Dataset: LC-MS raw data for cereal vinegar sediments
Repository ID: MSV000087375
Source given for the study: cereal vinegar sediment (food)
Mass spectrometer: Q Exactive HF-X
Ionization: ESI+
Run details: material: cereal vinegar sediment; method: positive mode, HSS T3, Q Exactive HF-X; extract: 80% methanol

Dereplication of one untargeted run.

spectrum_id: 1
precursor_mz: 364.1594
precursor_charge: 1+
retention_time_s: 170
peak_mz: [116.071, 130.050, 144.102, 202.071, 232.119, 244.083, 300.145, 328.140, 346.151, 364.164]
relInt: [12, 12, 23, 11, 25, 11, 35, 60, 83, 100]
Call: Unassigned.

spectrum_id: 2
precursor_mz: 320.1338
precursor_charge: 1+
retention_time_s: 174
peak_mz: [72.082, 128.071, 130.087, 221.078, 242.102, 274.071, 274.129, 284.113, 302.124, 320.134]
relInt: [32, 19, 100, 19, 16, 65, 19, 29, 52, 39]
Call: Fragment formulas: 302.124 C13H20NO7+, 284.113 C13H18NO6+, 130.087 C6H12NO2+, 72.082 C4H10N+. Composition C13H22NO8+; not identified further. Class: Carboxylic acids and derivatives.

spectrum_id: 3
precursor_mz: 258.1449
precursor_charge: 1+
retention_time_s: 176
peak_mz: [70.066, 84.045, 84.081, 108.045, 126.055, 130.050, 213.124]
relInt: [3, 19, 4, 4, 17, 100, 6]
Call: Fragments: 213.124 C10H17N2O3+, 130.050 C5H8NO3+, 126.055 C6H8NO2+, 108.045 C6H6NO+, 84.045 C4H6NO+. Composition C11H20N3O4+; not identified further.
